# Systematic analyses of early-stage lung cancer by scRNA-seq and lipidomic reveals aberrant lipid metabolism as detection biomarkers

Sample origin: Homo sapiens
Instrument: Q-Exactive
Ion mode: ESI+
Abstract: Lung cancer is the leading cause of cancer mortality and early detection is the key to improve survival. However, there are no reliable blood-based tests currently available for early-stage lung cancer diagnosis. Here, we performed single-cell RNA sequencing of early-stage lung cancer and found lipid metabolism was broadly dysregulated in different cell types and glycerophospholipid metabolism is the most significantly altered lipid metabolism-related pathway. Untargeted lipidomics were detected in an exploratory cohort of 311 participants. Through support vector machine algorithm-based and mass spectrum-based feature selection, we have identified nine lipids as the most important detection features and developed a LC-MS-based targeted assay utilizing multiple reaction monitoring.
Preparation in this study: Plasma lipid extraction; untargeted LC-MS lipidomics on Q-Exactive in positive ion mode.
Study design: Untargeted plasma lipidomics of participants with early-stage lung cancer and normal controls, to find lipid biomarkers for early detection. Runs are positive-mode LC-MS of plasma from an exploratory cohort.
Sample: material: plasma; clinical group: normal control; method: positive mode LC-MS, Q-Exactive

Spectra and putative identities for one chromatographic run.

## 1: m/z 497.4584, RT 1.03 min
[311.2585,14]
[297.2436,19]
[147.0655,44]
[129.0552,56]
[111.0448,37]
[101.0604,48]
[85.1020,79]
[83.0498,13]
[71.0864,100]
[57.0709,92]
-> Composition C31H61O4+; not identified further. Likely class: Fatty Acyls. (p = 0.99).
Peak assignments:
311.2585 C19H35O3+
297.2436 C18H33O3+
147.0655 C6H11O4+
129.0552 C6H9O3+
111.0448 C6H7O2+
101.0604 C5H9O2+
85.1020 C6H13+
83.0498 C5H7O+
71.0864 C5H11+
57.0709 C4H9+

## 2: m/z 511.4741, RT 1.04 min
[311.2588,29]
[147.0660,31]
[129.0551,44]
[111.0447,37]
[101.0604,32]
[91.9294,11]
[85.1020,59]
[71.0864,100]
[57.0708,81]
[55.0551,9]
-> Composition C32H63O4+; not identified further. Likely class: Fatty Acyls. (p = 0.99).
Peak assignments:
311.2588 C19H35O3+
147.0660 C6H11O4+
129.0551 C6H9O3+
111.0447 C6H7O2+
101.0604 C5H9O2+
85.1020 C6H13+
71.0864 C5H11+
57.0708 C4H9+
55.0551 C4H7+

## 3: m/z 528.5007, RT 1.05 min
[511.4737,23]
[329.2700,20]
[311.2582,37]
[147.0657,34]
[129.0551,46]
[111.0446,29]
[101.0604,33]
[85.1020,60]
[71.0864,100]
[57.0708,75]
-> C32H66NO4+; most likely C32H62O4 as [M+NH4]+. No structure assigned. Likely class: Fatty Acyls. (p = 0.99).
Chance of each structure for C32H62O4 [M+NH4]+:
bis(11-methyldodecyl) hexanedioate, CC(C)CCCCCCCCCCOC(=O)CCCCC(=O)OCCCCCCCCCCC(C)C, p=0.23
ditridecyl hexanedioate, CCCCCCCCCCCCCOC(=O)CCCCC(=O)OCCCCCCCCCCCCC, p=0.06
bis(3-butylnonyl) hexanedioate, CCCCCCC(CCCC)CCOC(=O)CCCCC(=O)OCCC(CCCC)CCCCCC, p=0.05
other, p=0.66
Peak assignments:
511.4737 C32H63O4+ (NH3 lost)
329.2700 C19H37O4+
147.0657 C6H11O4+
129.0551 C6H9O3+
111.0446 C6H7O2+
101.0604 C5H9O2+
85.1020 C6H13+
71.0864 C5H11+
57.0708 C4H9+

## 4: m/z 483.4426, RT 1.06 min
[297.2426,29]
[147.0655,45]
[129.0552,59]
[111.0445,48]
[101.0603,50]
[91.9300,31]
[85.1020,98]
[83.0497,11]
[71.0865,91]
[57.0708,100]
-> C30H59O4+; most likely C30H58O4 as [M+H]+. No structure assigned. Likely class: Fatty Acyls. (p = 0.98).
Chance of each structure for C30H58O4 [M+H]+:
bis(10-methylundecyl) hexanedioate, CC(C)CCCCCCCCCOC(=O)CCCCC(=O)OCCCCCCCCCC(C)C, p=0.24
didodecyl hexanedioate, CCCCCCCCCCCCOC(=O)CCCCC(=O)OCCCCCCCCCCCC, p=0.09
bis(2-ethyldecyl) hexanedioate, CCCCCCCCC(CC)COC(=O)CCCCC(=O)OCC(CC)CCCCCCCC, p=0.05
bis(2-butyloctyl) hexanedioate, CCCCCCC(CCCC)COC(=O)CCCCC(=O)OCC(CCCC)CCCCCC, p=0.04
other, p=0.58
Peak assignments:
297.2426 C18H33O3+
147.0655 C6H11O4+
129.0552 C6H9O3+
111.0445 C6H7O2+
101.0603 C5H9O2+
85.1020 C6H13+
83.0497 C5H7O+
71.0865 C5H11+
57.0708 C4H9+

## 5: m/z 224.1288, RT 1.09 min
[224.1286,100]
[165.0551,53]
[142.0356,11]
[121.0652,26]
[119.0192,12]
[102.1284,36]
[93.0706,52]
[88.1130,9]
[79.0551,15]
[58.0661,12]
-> Composition C12H18NO3+; not identified further. (p = 1.00).
Peak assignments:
224.1286 C12H18NO3+ (precursor)
165.0551 C9H9O3+ (C3H9N lost)
121.0652 C8H9O+
93.0706 C7H9+
88.1130 C5H14N+
79.0551 C6H7+
58.0661 C3H8N+

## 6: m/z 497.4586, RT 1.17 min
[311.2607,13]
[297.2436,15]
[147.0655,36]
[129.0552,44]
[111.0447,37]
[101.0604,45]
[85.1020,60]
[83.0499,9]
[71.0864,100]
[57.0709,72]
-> Composition C31H61O4+; not identified further. Likely class: Fatty Acyls. (p = 0.99).
Peak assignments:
311.2607 C19H35O3+
297.2436 C18H33O3+
147.0655 C6H11O4+
129.0552 C6H9O3+
111.0447 C6H7O2+
101.0604 C5H9O2+
85.1020 C6H13+
83.0499 C5H7O+
71.0864 C5H11+
57.0709 C4H9+

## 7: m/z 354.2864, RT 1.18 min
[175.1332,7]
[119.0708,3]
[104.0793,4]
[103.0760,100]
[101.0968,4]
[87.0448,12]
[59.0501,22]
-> C17H40NO6+; most likely C17H36O6 as [M+NH4]+. No structure assigned. Likely class: Organooxygen compounds. (p = 0.95).
Chance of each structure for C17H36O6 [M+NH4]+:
CCCCOCCOCCOCOCCOCCOCCCC, p=0.42
other, p=0.58
Peak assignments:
175.1332 C9H19O3+
103.0760 C5H11O2+
87.0448 C4H7O2+
59.0501 C3H7O+

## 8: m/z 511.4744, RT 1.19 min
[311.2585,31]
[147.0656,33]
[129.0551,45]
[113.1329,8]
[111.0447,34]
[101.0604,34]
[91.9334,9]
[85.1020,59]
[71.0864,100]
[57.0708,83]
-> Composition C32H63O4+; not identified further. Likely class: Fatty Acyls. (p = 0.99).
Peak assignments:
311.2585 C19H35O3+
147.0656 C6H11O4+
129.0551 C6H9O3+
113.1329 C8H17+
111.0447 C6H7O2+
101.0604 C5H9O2+
85.1020 C6H13+
71.0864 C5H11+
57.0708 C4H9+

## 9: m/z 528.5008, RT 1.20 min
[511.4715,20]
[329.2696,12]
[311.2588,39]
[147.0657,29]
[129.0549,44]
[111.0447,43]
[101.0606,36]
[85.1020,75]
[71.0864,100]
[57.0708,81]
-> C32H66NO4+; most likely C32H62O4 as [M+NH4]+. No structure assigned. Likely class: Fatty Acyls. (p = 0.99).
Chance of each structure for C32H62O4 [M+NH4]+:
bis(11-methyldodecyl) hexanedioate, CC(C)CCCCCCCCCCOC(=O)CCCCC(=O)OCCCCCCCCCCC(C)C, p=0.23
ditridecyl hexanedioate, CCCCCCCCCCCCCOC(=O)CCCCC(=O)OCCCCCCCCCCCCC, p=0.06
bis(3-butylnonyl) hexanedioate, CCCCCCC(CCCC)CCOC(=O)CCCCC(=O)OCCC(CCCC)CCCCCC, p=0.05
other, p=0.66
Peak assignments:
511.4715 C32H63O4+ (NH3 lost)
329.2696 C19H37O4+
147.0657 C6H11O4+
129.0549 C6H9O3+
111.0447 C6H7O2+
101.0606 C5H9O2+
85.1020 C6H13+
71.0864 C5H11+
57.0708 C4H9+

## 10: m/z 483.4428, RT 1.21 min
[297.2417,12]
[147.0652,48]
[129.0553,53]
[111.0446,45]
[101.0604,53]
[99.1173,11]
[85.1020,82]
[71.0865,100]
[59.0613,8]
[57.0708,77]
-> C30H59O4+; most likely C30H58O4 as [M+H]+. No structure assigned. Likely class: Fatty Acyls. (p = 0.98).
Chance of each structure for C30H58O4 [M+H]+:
bis(10-methylundecyl) hexanedioate, CC(C)CCCCCCCCCOC(=O)CCCCC(=O)OCCCCCCCCCC(C)C, p=0.24
didodecyl hexanedioate, CCCCCCCCCCCCOC(=O)CCCCC(=O)OCCCCCCCCCCCC, p=0.09
bis(2-ethyldecyl) hexanedioate, CCCCCCCCC(CC)COC(=O)CCCCC(=O)OCC(CC)CCCCCCCC, p=0.05
bis(2-butyloctyl) hexanedioate, CCCCCCC(CCCC)COC(=O)CCCCC(=O)OCC(CCCC)CCCCCC, p=0.04
other, p=0.58
Peak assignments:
297.2417 C18H33O3+
147.0652 C6H11O4+
129.0553 C6H9O3+
111.0446 C6H7O2+
101.0604 C5H9O2+
99.1173 C7H15+
85.1020 C6H13+
71.0865 C5H11+
57.0708 C4H9+

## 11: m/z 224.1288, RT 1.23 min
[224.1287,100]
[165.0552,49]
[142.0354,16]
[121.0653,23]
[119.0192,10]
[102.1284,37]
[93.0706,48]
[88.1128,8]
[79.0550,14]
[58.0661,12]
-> Composition C12H18NO3+; not identified further. (p = 1.00).
Peak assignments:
224.1287 C12H18NO3+ (precursor)
165.0552 C9H9O3+ (C3H9N lost)
121.0653 C8H9O+
93.0706 C7H9+
88.1128 C5H14N+
79.0550 C6H7+
58.0661 C3H8N+

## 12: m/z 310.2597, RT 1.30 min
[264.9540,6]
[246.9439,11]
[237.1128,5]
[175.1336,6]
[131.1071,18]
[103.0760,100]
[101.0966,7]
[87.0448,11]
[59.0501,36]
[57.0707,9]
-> C15H36NO5+; most likely C15H32O5 as [M+NH4]+. No structure assigned. Likely class: Organooxygen compounds. (p = 0.97).
Chance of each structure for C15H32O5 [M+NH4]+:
CCCCOCCOCCOCOCCOCCCC (in silico), p=0.19
other, p=0.81
Peak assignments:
131.1071 C7H15O2+
103.0760 C5H11O2+
101.0966 C6H13O+
87.0448 C4H7O2+
59.0501 C3H7O+
57.0707 C4H9+

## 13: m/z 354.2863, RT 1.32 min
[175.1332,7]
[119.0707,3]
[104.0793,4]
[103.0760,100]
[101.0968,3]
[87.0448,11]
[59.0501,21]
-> C17H40NO6+; most likely C17H36O6 as [M+NH4]+. No structure assigned. Likely class: Organooxygen compounds. (p = 0.95).
Chance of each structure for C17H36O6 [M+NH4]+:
CCCCOCCOCCOCOCCOCCOCCCC, p=0.42
other, p=0.58
Peak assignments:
175.1332 C9H19O3+
103.0760 C5H11O2+
87.0448 C4H7O2+
59.0501 C3H7O+

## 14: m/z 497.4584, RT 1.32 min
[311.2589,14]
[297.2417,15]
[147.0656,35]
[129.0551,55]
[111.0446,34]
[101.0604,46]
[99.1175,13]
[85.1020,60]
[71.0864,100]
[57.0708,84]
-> Composition C31H61O4+; not identified further. Likely class: Fatty Acyls. (p = 0.99).
Peak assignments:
311.2589 C19H35O3+
297.2417 C18H33O3+
147.0656 C6H11O4+
129.0551 C6H9O3+
111.0446 C6H7O2+
101.0604 C5H9O2+
99.1175 C7H15+
85.1020 C6H13+
71.0864 C5H11+
57.0708 C4H9+

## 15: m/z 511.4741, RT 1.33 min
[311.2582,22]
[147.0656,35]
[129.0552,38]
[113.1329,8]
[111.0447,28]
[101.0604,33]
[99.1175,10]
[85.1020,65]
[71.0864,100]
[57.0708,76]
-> Composition C32H63O4+; not identified further. Likely class: Fatty Acyls. (p = 0.99).
Peak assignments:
311.2582 C19H35O3+
147.0656 C6H11O4+
129.0552 C6H9O3+
113.1329 C8H17+
111.0447 C6H7O2+
101.0604 C5H9O2+
99.1175 C7H15+
85.1020 C6H13+
71.0864 C5H11+
57.0708 C4H9+

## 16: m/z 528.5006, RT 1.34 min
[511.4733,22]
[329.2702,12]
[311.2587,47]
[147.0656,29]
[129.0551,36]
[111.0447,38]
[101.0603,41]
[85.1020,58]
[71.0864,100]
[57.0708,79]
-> C32H66NO4+; most likely C32H62O4 as [M+NH4]+. No structure assigned. Likely class: Fatty Acyls. (p = 0.99).
Chance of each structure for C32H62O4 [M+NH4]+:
bis(11-methyldodecyl) hexanedioate, CC(C)CCCCCCCCCCOC(=O)CCCCC(=O)OCCCCCCCCCCC(C)C, p=0.23
ditridecyl hexanedioate, CCCCCCCCCCCCCOC(=O)CCCCC(=O)OCCCCCCCCCCCCC, p=0.06
bis(3-butylnonyl) hexanedioate, CCCCCCC(CCCC)CCOC(=O)CCCCC(=O)OCCC(CCCC)CCCCCC, p=0.05
other, p=0.66
Peak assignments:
511.4733 C32H63O4+ (NH3 lost)
329.2702 C19H37O4+
147.0656 C6H11O4+
129.0551 C6H9O3+
111.0447 C6H7O2+
101.0603 C5H9O2+
85.1020 C6H13+
71.0864 C5H11+
57.0708 C4H9+

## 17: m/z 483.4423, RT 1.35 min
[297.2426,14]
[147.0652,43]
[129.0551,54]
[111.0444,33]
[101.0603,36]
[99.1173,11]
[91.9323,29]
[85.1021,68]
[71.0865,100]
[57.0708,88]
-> C30H59O4+; most likely C30H58O4 as [M+H]+. No structure assigned. Likely class: Fatty Acyls. (p = 0.98).
Chance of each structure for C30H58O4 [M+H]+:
bis(10-methylundecyl) hexanedioate, CC(C)CCCCCCCCCOC(=O)CCCCC(=O)OCCCCCCCCCC(C)C, p=0.24
didodecyl hexanedioate, CCCCCCCCCCCCOC(=O)CCCCC(=O)OCCCCCCCCCCCC, p=0.09
bis(2-ethyldecyl) hexanedioate, CCCCCCCCC(CC)COC(=O)CCCCC(=O)OCC(CC)CCCCCCCC, p=0.05
bis(2-butyloctyl) hexanedioate, CCCCCCC(CCCC)COC(=O)CCCCC(=O)OCC(CCCC)CCCCCC, p=0.04
other, p=0.58
Peak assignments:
297.2426 C18H33O3+
147.0652 C6H11O4+
129.0551 C6H9O3+
111.0444 C6H7O2+
101.0603 C5H9O2+
99.1173 C7H15+
85.1021 C6H13+
71.0865 C5H11+
57.0708 C4H9+

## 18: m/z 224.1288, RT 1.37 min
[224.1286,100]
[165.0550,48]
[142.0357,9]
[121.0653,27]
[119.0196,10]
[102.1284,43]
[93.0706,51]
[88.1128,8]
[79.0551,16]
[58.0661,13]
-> Composition C12H18NO3+; not identified further. (p = 1.00).
Peak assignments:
224.1286 C12H18NO3+ (precursor)
165.0550 C9H9O3+ (C3H9N lost)
121.0653 C8H9O+
93.0706 C7H9+
88.1128 C5H14N+
79.0551 C6H7+
58.0661 C3H8N+

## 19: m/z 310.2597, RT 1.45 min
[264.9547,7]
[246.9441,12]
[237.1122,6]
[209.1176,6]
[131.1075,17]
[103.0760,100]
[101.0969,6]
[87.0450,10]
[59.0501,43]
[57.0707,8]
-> C15H36NO5+; most likely C15H32O5 as [M+NH4]+. No structure assigned. Likely class: Organooxygen compounds. (p = 0.97).
Chance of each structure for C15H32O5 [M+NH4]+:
CCCCOCCOCCOCOCCOCCCC (in silico), p=0.19
other, p=0.81
Peak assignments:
131.1075 C7H15O2+
103.0760 C5H11O2+
101.0969 C6H13O+
87.0450 C4H7O2+
59.0501 C3H7O+
57.0707 C4H9+

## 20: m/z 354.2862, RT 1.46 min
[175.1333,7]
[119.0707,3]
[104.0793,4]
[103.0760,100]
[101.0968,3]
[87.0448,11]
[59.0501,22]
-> C17H40NO6+; most likely C17H36O6 as [M+NH4]+. No structure assigned. Likely class: Organooxygen compounds. (p = 0.95).
Chance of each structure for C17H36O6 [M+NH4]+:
CCCCOCCOCCOCOCCOCCOCCCC, p=0.42
other, p=0.58
Peak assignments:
175.1333 C9H19O3+
103.0760 C5H11O2+
87.0448 C4H7O2+
59.0501 C3H7O+

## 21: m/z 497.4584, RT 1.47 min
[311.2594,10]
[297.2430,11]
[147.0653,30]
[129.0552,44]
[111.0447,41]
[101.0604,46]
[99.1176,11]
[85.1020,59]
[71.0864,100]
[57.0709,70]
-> Composition C31H61O4+; not identified further. Likely class: Fatty Acyls. (p = 0.99).
Peak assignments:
311.2594 C19H35O3+
297.2430 C18H33O3+
147.0653 C6H11O4+
129.0552 C6H9O3+
111.0447 C6H7O2+
101.0604 C5H9O2+
99.1176 C7H15+
85.1020 C6H13+
71.0864 C5H11+
57.0709 C4H9+

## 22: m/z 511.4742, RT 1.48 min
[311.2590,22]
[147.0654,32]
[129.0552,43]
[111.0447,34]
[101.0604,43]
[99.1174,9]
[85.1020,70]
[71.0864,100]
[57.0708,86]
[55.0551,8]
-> Composition C32H63O4+; not identified further. Likely class: Fatty Acyls. (p = 0.99).
Peak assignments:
311.2590 C19H35O3+
147.0654 C6H11O4+
129.0552 C6H9O3+
111.0447 C6H7O2+
101.0604 C5H9O2+
99.1174 C7H15+
85.1020 C6H13+
71.0864 C5H11+
57.0708 C4H9+
55.0551 C4H7+

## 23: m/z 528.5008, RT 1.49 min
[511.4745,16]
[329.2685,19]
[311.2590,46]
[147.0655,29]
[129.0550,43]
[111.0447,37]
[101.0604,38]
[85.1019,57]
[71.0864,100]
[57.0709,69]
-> C32H66NO4+; most likely C32H62O4 as [M+NH4]+. No structure assigned. Likely class: Fatty Acyls. (p = 0.99).
Chance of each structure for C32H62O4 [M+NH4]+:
bis(11-methyldodecyl) hexanedioate, CC(C)CCCCCCCCCCOC(=O)CCCCC(=O)OCCCCCCCCCCC(C)C, p=0.23
ditridecyl hexanedioate, CCCCCCCCCCCCCOC(=O)CCCCC(=O)OCCCCCCCCCCCCC, p=0.06
bis(3-butylnonyl) hexanedioate, CCCCCCC(CCCC)CCOC(=O)CCCCC(=O)OCCC(CCCC)CCCCCC, p=0.05
other, p=0.66
Peak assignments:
511.4745 C32H63O4+ (NH3 lost)
329.2685 C19H37O4+
147.0655 C6H11O4+
129.0550 C6H9O3+
111.0447 C6H7O2+
101.0604 C5H9O2+
85.1019 C6H13+
71.0864 C5H11+
57.0709 C4H9+

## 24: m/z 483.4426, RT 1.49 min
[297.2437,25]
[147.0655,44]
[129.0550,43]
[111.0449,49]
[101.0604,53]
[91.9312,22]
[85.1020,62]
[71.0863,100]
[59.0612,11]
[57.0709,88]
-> C30H59O4+; most likely C30H58O4 as [M+H]+. No structure assigned. Likely class: Fatty Acyls. (p = 0.98).
Chance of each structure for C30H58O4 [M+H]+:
bis(10-methylundecyl) hexanedioate, CC(C)CCCCCCCCCOC(=O)CCCCC(=O)OCCCCCCCCCC(C)C, p=0.24
didodecyl hexanedioate, CCCCCCCCCCCCOC(=O)CCCCC(=O)OCCCCCCCCCCCC, p=0.09
bis(2-ethyldecyl) hexanedioate, CCCCCCCCC(CC)COC(=O)CCCCC(=O)OCC(CC)CCCCCCCC, p=0.05
bis(2-butyloctyl) hexanedioate, CCCCCCC(CCCC)COC(=O)CCCCC(=O)OCC(CCCC)CCCCCC, p=0.04
other, p=0.58
Peak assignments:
297.2437 C18H33O3+
147.0655 C6H11O4+
129.0550 C6H9O3+
111.0449 C6H7O2+
101.0604 C5H9O2+
85.1020 C6H13+
71.0863 C5H11+
57.0709 C4H9+

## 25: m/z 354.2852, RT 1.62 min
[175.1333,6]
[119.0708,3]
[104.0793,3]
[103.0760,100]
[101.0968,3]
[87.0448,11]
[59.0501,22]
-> C17H40NO6+; most likely C17H36O6 as [M+NH4]+. No structure assigned. Likely class: Organooxygen compounds. (p = 0.95).
Chance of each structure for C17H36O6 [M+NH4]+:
CCCCOCCOCCOCOCCOCCOCCCC, p=0.42
other, p=0.58
Peak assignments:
175.1333 C9H19O3+
103.0760 C5H11O2+
87.0448 C4H7O2+
59.0501 C3H7O+

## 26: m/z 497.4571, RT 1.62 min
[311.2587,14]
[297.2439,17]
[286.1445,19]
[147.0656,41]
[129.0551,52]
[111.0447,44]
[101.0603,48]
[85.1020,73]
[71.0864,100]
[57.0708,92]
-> Composition C31H61O4+; not identified further. Likely class: Fatty Acyls. (p = 0.99).
Peak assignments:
311.2587 C19H35O3+
297.2439 C18H33O3+
147.0656 C6H11O4+
129.0551 C6H9O3+
111.0447 C6H7O2+
101.0603 C5H9O2+
85.1020 C6H13+
71.0864 C5H11+
57.0708 C4H9+

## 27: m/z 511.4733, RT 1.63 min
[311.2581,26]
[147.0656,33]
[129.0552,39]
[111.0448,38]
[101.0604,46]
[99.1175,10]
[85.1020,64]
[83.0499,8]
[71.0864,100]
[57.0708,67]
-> Composition C32H63O4+; not identified further. Likely class: Fatty Acyls. (p = 0.99).
Peak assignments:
311.2581 C19H35O3+
147.0656 C6H11O4+
129.0552 C6H9O3+
111.0448 C6H7O2+
101.0604 C5H9O2+
99.1175 C7H15+
85.1020 C6H13+
83.0499 C5H7O+
71.0864 C5H11+
57.0708 C4H9+

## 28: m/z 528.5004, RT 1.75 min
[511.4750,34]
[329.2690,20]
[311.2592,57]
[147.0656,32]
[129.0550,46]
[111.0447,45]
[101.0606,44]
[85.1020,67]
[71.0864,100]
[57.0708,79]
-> C32H66NO4+; most likely C32H62O4 as [M+NH4]+. No structure assigned. Likely class: Fatty Acyls. (p = 0.99).
Chance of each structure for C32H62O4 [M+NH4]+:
bis(11-methyldodecyl) hexanedioate, CC(C)CCCCCCCCCCOC(=O)CCCCC(=O)OCCCCCCCCCCC(C)C, p=0.23
ditridecyl hexanedioate, CCCCCCCCCCCCCOC(=O)CCCCC(=O)OCCCCCCCCCCCCC, p=0.06
bis(3-butylnonyl) hexanedioate, CCCCCCC(CCCC)CCOC(=O)CCCCC(=O)OCCC(CCCC)CCCCCC, p=0.05
other, p=0.66
Peak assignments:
511.4750 C32H63O4+ (NH3 lost)
329.2690 C19H37O4+
147.0656 C6H11O4+
129.0550 C6H9O3+
111.0447 C6H7O2+
101.0606 C5H9O2+
85.1020 C6H13+
71.0864 C5H11+
57.0708 C4H9+

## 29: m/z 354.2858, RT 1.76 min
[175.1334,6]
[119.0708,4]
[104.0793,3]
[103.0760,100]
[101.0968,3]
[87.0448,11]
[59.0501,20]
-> C17H40NO6+; most likely C17H36O6 as [M+NH4]+. No structure assigned. Likely class: Organooxygen compounds. (p = 0.95).
Chance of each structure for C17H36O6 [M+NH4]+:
CCCCOCCOCCOCOCCOCCOCCCC, p=0.42
other, p=0.58
Peak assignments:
175.1334 C9H19O3+
103.0760 C5H11O2+
87.0448 C4H7O2+
59.0501 C3H7O+

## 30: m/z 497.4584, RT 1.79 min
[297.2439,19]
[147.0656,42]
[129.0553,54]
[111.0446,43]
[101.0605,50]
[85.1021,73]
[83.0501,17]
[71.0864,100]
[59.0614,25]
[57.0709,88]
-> Composition C31H61O4+; not identified further. Likely class: Fatty Acyls. (p = 0.99).
Peak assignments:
297.2439 C18H33O3+
147.0656 C6H11O4+
129.0553 C6H9O3+
111.0446 C6H7O2+
101.0605 C5H9O2+
85.1021 C6H13+
83.0501 C5H7O+
71.0864 C5H11+
57.0709 C4H9+

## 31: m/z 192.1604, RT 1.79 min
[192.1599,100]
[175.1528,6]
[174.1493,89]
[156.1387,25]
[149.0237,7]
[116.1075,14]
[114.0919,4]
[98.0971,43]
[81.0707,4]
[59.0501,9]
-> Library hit: Triisopropanolamine; C9H21NO3; [M+H]+; CC(O)CN(CC(C)O)CC(C)O.
Peak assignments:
192.1599 C9H22NO3+ (precursor)
174.1493 C9H20NO2+ (H2O lost)
156.1387 C9H18NO+ (2 H2O lost)
116.1075 C6H14NO+ (C3H8O2 lost)
114.0919 C6H12NO+ (C3H10O2 lost)
98.0971 C6H12N+ (C3H10O3 lost)
81.0707 C6H9+
59.0501 C3H7O+

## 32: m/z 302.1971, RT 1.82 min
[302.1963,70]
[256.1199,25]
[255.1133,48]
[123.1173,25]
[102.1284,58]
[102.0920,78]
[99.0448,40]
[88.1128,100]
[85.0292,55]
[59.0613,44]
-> [M+H]+ of CAR 8:1;O, C15H27NO5 (rule-based lipid annotation).
Peak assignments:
302.1963 C15H28NO5+ (precursor)
123.1173 C9H15+
102.1284 C6H16N+
102.0920 C5H12NO+
99.0448 C5H7O2+
88.1128 C5H14N+
85.0292 C4H5O2+

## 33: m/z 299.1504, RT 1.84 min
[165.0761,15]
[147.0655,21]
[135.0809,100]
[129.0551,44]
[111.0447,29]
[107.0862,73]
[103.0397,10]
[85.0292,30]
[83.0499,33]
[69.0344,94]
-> C15H23O6+; most likely C15H22O6 as [M+H]+. No structure assigned. (p = 0.98).
Chance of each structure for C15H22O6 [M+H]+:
Cc1ccc(C2OCC(O)C(C(O)C(O)CO)O2)cc1C, p=0.14
Cc1ccc(C2OC(CO)C(O)C(C(O)CO)O2)cc1C, p=0.11
Cc1ccc(C2OCC(O)C(C(O)C(O)CO)O2)c(C)c1, p=0.05
other, p=0.70
Peak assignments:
165.0761 C6H13O5+
147.0655 C6H11O4+
135.0809 C9H11O+
129.0551 C6H9O3+
111.0447 C6H7O2+
107.0862 C8H11+
103.0397 C4H7O3+
85.0292 C4H5O2+
83.0499 C5H7O+
69.0344 C4H5O+

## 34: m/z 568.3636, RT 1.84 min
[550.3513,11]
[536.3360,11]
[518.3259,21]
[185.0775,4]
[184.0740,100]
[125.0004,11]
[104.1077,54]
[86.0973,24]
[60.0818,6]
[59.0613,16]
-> C27H55NO9P+; most likely C27H54NO9P as [M+H]+. No structure assigned. Likely class: Glycerophospholipids. (p = 0.99).
Chance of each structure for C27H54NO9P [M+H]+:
COC(=O)CCCCCCCCCCCCCCCCC(=O)OCC(O)COP(=O)([O-])OCC[N+](C)(C)C (in silico), p=0.14
other, p=0.86
Peak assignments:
550.3513 C27H53NO8P+ (H2O lost)
536.3360 C26H51NO8P+ (CH4O lost)
518.3259 C26H49NO7P+ (CH6O2 lost)
125.0004 C2H6O4P+
104.1077 C5H14NO+
86.0973 C5H12N+
60.0818 C3H10N+

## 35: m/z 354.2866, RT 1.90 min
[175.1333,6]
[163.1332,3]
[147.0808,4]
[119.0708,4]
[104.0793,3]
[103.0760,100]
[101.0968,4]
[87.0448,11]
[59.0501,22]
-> C17H40NO6+; most likely C17H36O6 as [M+NH4]+. No structure assigned. Likely class: Organooxygen compounds. (p = 0.95).
Chance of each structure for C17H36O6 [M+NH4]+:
CCCCOCCOCCOCOCCOCCOCCCC, p=0.42
other, p=0.58
Peak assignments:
175.1333 C9H19O3+
103.0760 C5H11O2+
87.0448 C4H7O2+
59.0501 C3H7O+

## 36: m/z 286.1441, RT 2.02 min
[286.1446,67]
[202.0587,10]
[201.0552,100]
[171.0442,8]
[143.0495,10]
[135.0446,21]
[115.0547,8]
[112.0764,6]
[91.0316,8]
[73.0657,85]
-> Formula C17H19NO3, ion [M+H]+. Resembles Piperine (c1cc(C=CC=CC(=O)N2CCCCC2)cc2c1OCO2) but not peak for peak; possibly an isomer. Compound class: Alkaloids and derivatives.
Peak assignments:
286.1446 C17H20NO3+ (precursor)
201.0552 C12H9O3+ (C5H11N lost)
171.0442 C11H7O2+
143.0495 C10H7O+
135.0446 C8H7O2+
115.0547 C9H7+
112.0764 C6H10NO+

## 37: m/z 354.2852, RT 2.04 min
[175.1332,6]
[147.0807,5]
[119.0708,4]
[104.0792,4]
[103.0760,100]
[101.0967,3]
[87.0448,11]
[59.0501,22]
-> C17H40NO6+; most likely C17H36O6 as [M+NH4]+. No structure assigned. Likely class: Organooxygen compounds. (p = 0.95).
Chance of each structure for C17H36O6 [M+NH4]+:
CCCCOCCOCCOCOCCOCCOCCCC, p=0.42
other, p=0.58
Peak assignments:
175.1332 C9H19O3+
147.0807 C10H11O+
103.0760 C5H11O2+
87.0448 C4H7O2+
59.0501 C3H7O+

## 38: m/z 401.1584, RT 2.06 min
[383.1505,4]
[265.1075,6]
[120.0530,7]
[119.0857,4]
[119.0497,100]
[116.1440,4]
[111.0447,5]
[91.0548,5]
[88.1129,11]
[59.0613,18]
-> C22H25O7+; most likely C22H24O7 as [M+H]+. No structure assigned. Likely class: Benzene and substituted derivatives. (p = 0.93).
Chance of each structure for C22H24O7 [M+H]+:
Cc1ccc(C(=O)OCC2OC(O)C(C)(O)C2OC(=O)c2ccc(C)cc2)cc1, p=0.28
other, p=0.72
Peak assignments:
383.1505 C22H23O6+ (H2O lost)
265.1075 C14H17O5+
119.0857 C9H11+
119.0497 C8H7O+
111.0447 C6H7O2+
91.0548 C7H7+
